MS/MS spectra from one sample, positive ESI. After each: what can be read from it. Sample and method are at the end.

{"Spectrum": 1, "Pepmass": 266.1025, "Z": "1+", "moz": [84.045, 86.097, 91.054, 92.058, 102.055, 130.050, 131.054, 148.061, 149.064, 220.097, 266.103], "rel_int": [27.0, 52.5, 34.0, 2.5, 20.3, 100.0, 4.7, 36.6, 2.0, 3.4, 2.8], "assignment": ["C4H6NO+", "", "C7H7+ benzyl/tropylium", "", "C4H8NO2+", "C5H8NO3+", "", "C5H10NO4+ (*NC(CCC(=O)O)C(=O)O)", "", "C12H14NO3+", "precursor"]}
Interpretation: [M+H]+ of N-Phenylacetylglutamic acid (C13H15NO5); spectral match. O=C(O)CCC(NC(=O)Cc1ccccc1)C(=O)O Regioisomers cannot be ruled out by MS2. Compound class: Carboxylic acids and derivatives. Elutes at 149 s.

{"Spectrum": 2, "Pepmass": 267.1343, "Z": "1+", "moz": [69.070, 86.097, 87.100, 91.054, 102.055, 130.050, 136.040, 144.081, 148.061, 154.050, 204.066, 222.076, 232.061, 250.071, 267.134], "rel_int": [6.0, 100.0, 5.4, 3.1, 2.3, 7.5, 2.1, 5.3, 2.8, 7.3, 10.7, 13.2, 7.6, 20.0, 2.4], "assignment": ["C5H9+", "C5H12N+", "", "", "", "C5H8NO3+", "", "C10H10N+", "", "C7H8NO3+", "C11H10NO3+", "C11H12NO4+", "", "", "precursor"]}
Interpretation: C13H19N2O4+; most likely C13H18N2O4 as [M+H]+. No structure assigned. Class: Carboxylic acids and derivatives. Elutes at 146 s.
Ranked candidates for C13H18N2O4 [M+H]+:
CCC(C)C(N)C(=O)Nc1ccc(O)c(C(=O)O)c1 (0.10)
CCC(C)C(N)C(=O)Nc1cc(C(=O)O)ccc1O (0.04)
CC(C)CC(N)C(=O)Nc1ccc(O)c(C(=O)O)c1 (0.04)
none of these (0.82)

{"Spectrum": 3, "Pepmass": 293.1134, "Z": "1+", "moz": [59.928, 65.014, 67.005, 72.081, 78.093, 84.081, 90.977, 148.133, 163.076, 204.034, 204.076, 222.044, 232.097, 240.054, 244.076, 246.072, 250.107, 258.076, 259.079, 266.033, 270.056, 272.051, 275.103, 276.087, 276.105, 277.090, 284.044, 293.113], "rel_int": [1.2, 1.2, 1.3, 2.6, 1.3, 1.4, 2.0, 1.9, 1.7, 1.8, 1.5, 17.7, 2.6, 17.0, 2.2, 1.5, 2.6, 25.9, 2.8, 2.9, 6.0, 3.1, 36.1, 45.6, 6.2, 5.3, 12.0, 100.0], "assignment": ["", "", "", "C4H10N+", "", "", "", "", "", "", "", "", "C13H14NO3+", "", "", "", "C13H16NO4+", "C14H12NO4+", "", "", "", "", "C14H15N2O4+", "C14H14NO5+", "", "", "", "precursor"]}
Interpretation: Composition C14H17N2O5+; not identified further. Elutes at 150 s.

{"Spectrum": 4, "Pepmass": 342.1704, "Z": "1+", "moz": [58.066, 70.066, 84.081, 86.097, 87.044, 97.101, 106.076, 106.851, 116.071, 120.045, 175.980, 190.050, 191.082, 196.216, 264.102, 265.086, 265.106, 266.089, 279.103, 284.104, 295.144, 297.112, 298.116, 299.128, 305.018, 323.028, 324.031, 342.170], "rel_int": [55.8, 11.2, 11.2, 8.8, 7.7, 5.8, 5.1, 6.2, 11.6, 48.4, 5.2, 10.9, 8.9, 6.5, 88.3, 41.4, 13.7, 11.2, 6.0, 5.2, 7.8, 44.9, 13.7, 5.8, 6.1, 8.2, 9.6, 100.0], "assignment": ["C3H8N+", "C4H8N+", "C5H10N+", "C5H12N+", "C4H7O2+", "C7H13+", "", "", "C5H10NO2+", "C7H6NO+", "", "C10H8NO3+", "", "", "C17H14NO2+", "C17H13O3+", "", "", "", "", "", "C18H17O4+", "", "C18H19O4+", "", "", "", "precursor"]}
Interpretation: Composition C20H24NO4+; not identified further. Class: Aporphines. Elutes at 148 s.

{"Spectrum": 5, "Pepmass": 319.0565, "Z": "1+", "moz": [86.097, 137.060, 283.035, 284.038, 301.046, 301.119, 302.049, 319.056], "rel_int": [2.1, 2.1, 30.4, 4.9, 100.0, 2.3, 21.1, 16.6], "assignment": ["", "", "", "", "C14H9N2O6+", "", "", "precursor"]}
Interpretation: C14H11N2O7+; most likely C14H10N2O7 as [M+H]+. No structure assigned. Elutes at 148 s.
Ranked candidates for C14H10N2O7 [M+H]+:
O=C(O)c1cc(N=Nc2cc(C(=O)O)c(O)cc2O)ccc1O (in silico) (0.06)
O=C(O)c1cc(N=Nc2ccc(O)c(C(=O)O)c2O)ccc1O (in silico) (0.03)
Nc1c(O)cc(N=C2C(=O)C=CC=C2C(=O)O)c(O)c1C(=O)O (0.03)
none of these (0.88)

{"Spectrum": 6, "Pepmass": 283.1114, "Z": "1+", "moz": [57.070, 70.065, 73.029, 87.026, 89.060, 103.058, 105.070, 133.086, 136.040, 136.076, 154.050, 156.850, 170.872, 173.029, 173.096, 200.071, 217.097, 218.081, 236.143, 248.074, 265.100, 266.085, 266.103, 267.088, 280.152, 283.111], "rel_int": [1.9, 1.9, 2.3, 12.5, 2.6, 6.2, 2.2, 2.9, 8.7, 4.8, 5.0, 1.8, 2.1, 1.6, 3.3, 2.4, 4.8, 8.1, 1.9, 8.1, 45.2, 13.8, 6.6, 3.1, 1.6, 100.0], "assignment": ["C4H9+", "C4H8N+", "C3H5O2+", "C4H7S+", "", "C5H11S+", "C8H9+", "", "C7H6NO2+", "C8H10NO+", "C7H8NO3+", "", "", "", "C12H13O+", "C12H10NO2+", "C12H13N2O2+", "C12H12NO3+", "", "C13H14NO2S+", "C13H17N2O2S+", "C13H16NO3S+", "", "", "", "precursor"]}
Interpretation: C13H19N2O3S+; most likely C13H18N2O3S as [M+H]+. No structure assigned. Class: Benzene and substituted derivatives. Elutes at 150 s.

{"Spectrum": 7, "Pepmass": 541.3402, "Z": "1+", "moz": [58.066, 70.066, 72.081, 84.081, 98.097, 100.076, 107.049, 112.112, 113.116, 129.139, 130.143, 151.076, 155.118, 163.075, 191.071, 192.074, 206.118, 247.145, 248.128, 249.132, 277.191, 303.171, 319.202, 360.229, 362.243, 377.256, 378.259, 541.340], "rel_int": [2.6, 2.9, 2.2, 6.9, 8.8, 3.3, 2.2, 33.1, 2.6, 28.2, 2.0, 11.1, 5.6, 3.1, 100.0, 13.0, 4.3, 5.7, 16.9, 3.8, 5.8, 3.8, 5.4, 2.4, 4.6, 7.6, 2.7, 29.5], "assignment": ["", "", "", "C5H10N+", "C6H12N+", "", "", "C7H14N+", "", "C7H17N2+", "", "C9H11O2+", "C8H15N2O+", "", "C11H11O3+", "", "C12H16NO2+", "C14H19N2O2+", "C14H18NO3+", "", "C16H25N2O2+", "", "C18H27N2O3+", "", "", "C20H33N4O3+", "", "precursor"]}
Interpretation: C30H45N4O5+; most likely C30H44N4O5 as [M+H]+. No structure assigned. Elutes at 143 s.

{"Spectrum": 8, "Pepmass": 375.1377, "Z": "1+", "moz": [58.066, 117.058, 121.065, 136.022, 138.038, 148.022, 149.060, 150.037, 151.041, 164.053, 165.056, 166.032, 174.079, 177.055, 178.032, 181.080, 191.064, 194.028, 207.059, 209.075, 280.079, 298.090, 306.136, 307.140, 339.116, 340.119, 344.096, 375.137], "rel_int": [10.3, 28.1, 37.1, 17.3, 6.0, 5.9, 18.4, 100.0, 10.1, 52.9, 7.3, 7.4, 13.4, 5.6, 40.1, 26.3, 13.0, 59.9, 41.0, 6.0, 16.2, 13.4, 30.3, 8.0, 52.9, 10.4, 9.1, 95.9], "assignment": ["C3H8N+", "C8H7N+•", "C8H9O+", "C7H6NS+", "C7H8NS+", "C8H6NS+", "C9H9O2+", "C8H8NS+", "", "C9H10NS+", "", "C8H8NOS+", "C10H10N2O+•", "C10H9O3+", "C9H8NOS+", "C9H13N2S+", "C10H11N2S+", "C9H8NO2S+", "C10H11N2OS+", "C10H13N2OS+", "C17H14NOS+", "C17H16NO2S+", "C19H18N2O2+•", "", "C19H19N2O2S+", "", "C18H18NO4S+", "precursor"]}
Interpretation: C19H23N2O4S+; most likely C19H22N2O4S as [M+H]+. No structure assigned. Elutes at 149 s.
Ranked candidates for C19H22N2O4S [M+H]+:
CNCCN1C(=O)C(O)C(c2ccc(OC)cc2)S(=O)c2ccccc21 (in silico) (0.07)
CNCCN1C(=O)C(O)C(O)(c2ccc(OC)cc2)Sc2ccccc21 (in silico) (0.03)
none of these (0.90)

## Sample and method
Source: Homo sapiens
MS platform: Q Exactive
Preparation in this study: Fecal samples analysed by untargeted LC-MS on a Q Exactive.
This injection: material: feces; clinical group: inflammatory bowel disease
Title: IBD Stool Samples Metabolomics
Tags: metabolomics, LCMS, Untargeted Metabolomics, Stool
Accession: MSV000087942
